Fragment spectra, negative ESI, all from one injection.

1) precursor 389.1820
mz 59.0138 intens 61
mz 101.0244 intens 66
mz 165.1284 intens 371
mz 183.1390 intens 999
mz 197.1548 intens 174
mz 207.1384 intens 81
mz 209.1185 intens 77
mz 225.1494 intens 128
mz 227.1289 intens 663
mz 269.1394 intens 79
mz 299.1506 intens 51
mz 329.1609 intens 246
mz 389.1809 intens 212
The ion is C18H29O9-.
Peaks:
59.0138 C2H3O2-
101.0244 C4H5O3-
165.1284 C11H17O-
183.1390 C11H19O2-
197.1548 C12H21O2-
207.1384 C13H19O2-
209.1185 C12H17O3-
225.1494 C13H21O3-
227.1289 C12H19O4-
269.1394 C14H21O5-
299.1506 C15H23O6- (loss of C3H6O3)
329.1609 C16H25O7- (loss of C2H4O2)
389.1809 precursor

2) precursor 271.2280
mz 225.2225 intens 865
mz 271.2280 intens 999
The ion is C16H31O3-. Class: Fatty Acyls.
Peaks:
225.2225 C15H29O- (loss of CH2O2)
271.2280 precursor

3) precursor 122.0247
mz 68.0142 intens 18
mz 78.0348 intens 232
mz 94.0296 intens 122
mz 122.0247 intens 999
Likely formula C6H5NO2 ([M-H]-, ion C6H4NO2-).
Possible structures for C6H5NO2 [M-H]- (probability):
Isonicotinic acid, O=C(O)c1ccncc1 (0.40)
Picolinic acid, O=C(O)c1ccccn1 (0.03)
not listed (0.57)
Peaks:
68.0142 C3H2NO- (loss of C3H2O)
78.0348 C5H4N- (loss of CO2)
94.0296 C5H4NO- (loss of CO)
122.0247 precursor

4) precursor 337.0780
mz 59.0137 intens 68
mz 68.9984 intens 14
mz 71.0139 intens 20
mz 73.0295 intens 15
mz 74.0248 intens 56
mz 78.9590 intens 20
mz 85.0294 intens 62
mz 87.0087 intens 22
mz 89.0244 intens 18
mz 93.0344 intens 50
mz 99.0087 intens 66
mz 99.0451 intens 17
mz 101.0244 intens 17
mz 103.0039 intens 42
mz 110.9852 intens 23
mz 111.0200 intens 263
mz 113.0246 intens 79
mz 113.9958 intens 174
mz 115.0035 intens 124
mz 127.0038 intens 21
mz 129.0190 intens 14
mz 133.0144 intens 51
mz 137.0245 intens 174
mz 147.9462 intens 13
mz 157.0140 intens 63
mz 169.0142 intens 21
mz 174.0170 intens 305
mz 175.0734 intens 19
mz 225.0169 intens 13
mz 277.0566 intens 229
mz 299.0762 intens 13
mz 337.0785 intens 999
The ion is C12H17O11-.
Peaks:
59.0137 C2H3O2-
68.9984 C3HO2-
71.0139 C3H3O2-
73.0295 C3H5O2-
85.0294 C4H5O2-
87.0087 C3H3O3-
89.0244 C3H5O3-
93.0344 C6H5O-
99.0087 C4H3O3-
99.0451 C5H7O2-
101.0244 C4H5O3-
103.0039 C3H3O4-
113.9958 C4H2O4-•
115.0035 C4H3O4-
127.0038 C5H3O4-
129.0190 C5H5O4-
133.0144 C4H5O5-
137.0245 C7H5O3-
157.0140 C6H5O5-
169.0142 C7H5O5-
174.0170 C6H6O6-•
277.0566 C10H13O9- (loss of C2H4O2)
337.0785 precursor

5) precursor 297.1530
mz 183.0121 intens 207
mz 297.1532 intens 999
Likely formula C16H26O3S ([M-H]-, ion C16H25O3S-). Class: Benzene and substituted derivatives.
Possible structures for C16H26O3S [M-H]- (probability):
4-decan-3-ylbenzenesulfonic acid, CCCCCCCC(CC)c1ccc(S(=O)(=O)O)cc1 (0.19)
4-decan-2-ylbenzenesulfonic acid, CCCCCCCCC(C)c1ccc(S(=O)(=O)O)cc1 (0.07)
4-decylbenzenesulfonic acid, CCCCCCCCCCc1ccc(S(=O)(=O)O)cc1 (0.05)
4-decan-5-ylbenzenesulfonic acid, CCCCCC(CCCC)c1ccc(S(=O)(=O)O)cc1 (0.04)
C10-LAS, CCCCCCC(CCC)c1ccc(S(=O)(=O)O)cc1 (0.04)
not listed (0.61)
Peaks:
183.0121 C8H7O3S-
297.1532 precursor

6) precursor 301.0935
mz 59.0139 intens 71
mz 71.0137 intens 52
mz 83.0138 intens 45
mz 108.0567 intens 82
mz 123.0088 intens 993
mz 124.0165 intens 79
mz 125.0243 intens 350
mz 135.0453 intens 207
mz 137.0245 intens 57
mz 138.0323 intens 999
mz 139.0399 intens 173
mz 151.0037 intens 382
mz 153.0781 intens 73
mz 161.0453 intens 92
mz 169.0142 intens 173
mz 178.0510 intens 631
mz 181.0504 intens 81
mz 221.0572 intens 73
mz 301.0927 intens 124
Likely formula C13H18O8 ([M-H]-, ion C13H17O8-). Class: Organooxygen compounds.
Possible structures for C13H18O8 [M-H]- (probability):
Tachioside, COc1cc(OC2OC(CO)C(O)C(O)C2O)ccc1O (0.18)
Methoxybenzenediol + O-Hex, COc1cc(O)ccc1OC1OC(CO)C(O)C(O)C1O (0.05)
not listed (0.77)
Peaks:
59.0139 C2H3O2-
71.0137 C3H3O2-
83.0138 C4H3O2-
125.0243 C6H5O3-
135.0453 C8H7O2-
137.0245 C7H5O3-
138.0323 C7H6O3-•
139.0399 C7H7O3-
161.0453 C6H9O5-
169.0142 C7H5O5-
181.0504 C9H9O4-
301.0927 precursor

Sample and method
Mass spectrometer: Q Exactive Orbitrap
